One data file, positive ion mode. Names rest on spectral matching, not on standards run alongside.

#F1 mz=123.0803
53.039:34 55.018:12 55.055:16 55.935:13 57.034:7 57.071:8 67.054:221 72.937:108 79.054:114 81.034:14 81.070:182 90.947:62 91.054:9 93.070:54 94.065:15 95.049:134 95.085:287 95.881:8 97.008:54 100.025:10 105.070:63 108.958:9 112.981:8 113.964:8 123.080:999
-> Composition C8H11O+; not identified further. It comes off at 2.1 min.
Annotated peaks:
- m/z 123.080 C8H11O+ precursor
- m/z 105.070 C8H9+ loss of H2O
- m/z 95.085 C7H11+ loss of CO
- m/z 95.049 C6H7O+ loss of C2H4
- m/z 93.070 C7H9+ loss of CH2O
- m/z 81.070 C6H9+ loss of C2H2O
- m/z 81.034 C5H5O+ loss of C3H6
- m/z 79.054 C6H7+ loss of C2H4O
- m/z 67.054 C5H7+ loss of C3H4O
- m/z 55.055 C4H7+ loss of C4H4O
- m/z 55.018 C3H3O+ loss of C5H8
- m/z 53.039 C4H5+ loss of C4H6O

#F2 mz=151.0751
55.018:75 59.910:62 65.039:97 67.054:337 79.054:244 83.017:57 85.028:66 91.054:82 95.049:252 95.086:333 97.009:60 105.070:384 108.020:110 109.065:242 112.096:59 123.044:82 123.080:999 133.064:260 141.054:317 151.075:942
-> Composition C9H11O2+; not identified further. Possibly formed in the source. It comes off at 2.1 min.
Annotated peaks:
- m/z 151.075 C9H11O2+ precursor
- m/z 133.064 C9H9O+ loss of H2O
- m/z 123.080 C8H11O+ loss of CO
- m/z 123.044 C7H7O2+ loss of C2H4
- m/z 109.065 C7H9O+ loss of C2H2O
- m/z 108.020 C6H4O2+•
- m/z 105.070 C8H9+ loss of CH2O2
- m/z 95.086 C7H11+ loss of C2O2
- m/z 95.049 C6H7O+ loss of C3H4O
- m/z 91.054 C7H7+ loss of C2H4O2
- m/z 85.028 C4H5O2+ loss of C5H6
- m/z 79.054 C6H7+ loss of C3H4O2
- m/z 67.054 C5H7+ loss of C4H4O2
- m/z 65.039 C5H5+ loss of C4H6O2
- m/z 55.018 C3H3O+ loss of C6H8O

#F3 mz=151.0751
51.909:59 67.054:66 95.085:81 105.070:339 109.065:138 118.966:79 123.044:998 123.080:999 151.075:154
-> Composition C9H11O2+; not identified further. It comes off at 1.4 min.
Annotated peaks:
- m/z 151.075 C9H11O2+ precursor
- m/z 123.080 C8H11O+ loss of CO
- m/z 123.044 C7H7O2+ loss of C2H4
- m/z 109.065 C7H9O+ loss of C2H2O
- m/z 105.070 C8H9+ loss of CH2O2
- m/z 95.085 C7H11+ loss of C2O2
- m/z 67.054 C5H7+ loss of C4H4O2

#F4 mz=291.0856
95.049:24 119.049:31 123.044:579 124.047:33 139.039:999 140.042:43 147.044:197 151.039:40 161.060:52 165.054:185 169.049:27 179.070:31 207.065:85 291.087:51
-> epicatechin, C15H14O6, [M+H]+, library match (level 2). SMILES Oc1cc(O)c2c(c1)OC(c1ccc(O)c(O)c1)C(O)C2 Alternative with the same formula: 3`,4,4`,5,7-Pentahydroxyflavan (Oc1cc(O)c2c(c1)OC(c1ccc(O)c(O)c1)CC2O). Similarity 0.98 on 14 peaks. It comes off at 1.9 min.
Annotated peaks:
- m/z 291.087 C15H15O6+ precursor
- m/z 207.065 C11H11O4+ loss of C4H4O2
- m/z 179.070 C10H11O3+
- m/z 169.049 C8H9O4+
- m/z 165.054 C9H9O3+
- m/z 161.060 C10H9O2+
- m/z 151.039 C8H7O3+
- m/z 147.044 C9H7O2+
- m/z 139.039 C7H7O3+
- m/z 123.044 C7H7O2+
- m/z 119.049 C8H7O+
- m/z 95.049 C6H7O+

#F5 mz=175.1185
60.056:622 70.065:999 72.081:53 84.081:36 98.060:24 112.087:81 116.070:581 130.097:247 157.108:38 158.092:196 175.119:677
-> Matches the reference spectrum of Arginine. Formula C6H14N4O2, ion [M+H]+, structure N=C(N)NCCCC(N)C(=O)O. No standard was run, so an isomer is possible. It comes off at 0.3 min.
Annotated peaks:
- m/z 175.119 C6H15N4O2+ precursor
- m/z 158.092 C6H12N3O2+ loss of NH3
- m/z 157.108 C6H13N4O+ loss of H2O
- m/z 130.097 C5H12N3O+ loss of CH3NO
- m/z 116.070 C5H10NO2+ loss of CH5N3
- m/z 112.087 C5H10N3+ loss of CH5NO2
- m/z 98.060 C5H8NO+ loss of CH7N3O
- m/z 72.081 C4H10N+
- m/z 70.065 C4H8N+

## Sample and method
Source: Homo sapiens
Acquired on: Q Exactive
Study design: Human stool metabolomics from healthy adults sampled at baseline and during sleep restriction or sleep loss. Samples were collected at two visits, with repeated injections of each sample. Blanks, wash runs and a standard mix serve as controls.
This injection: extract: ethanol-water (9:1); treatment: sleep restriction/sleep loss; material: stool; method: C18 reverse phase, positive mode, Q Exactive; time: visit 1
Data set: ONR Primary - Stool
Keywords: metabolomics, GNPS, Humans, Sleep
Repository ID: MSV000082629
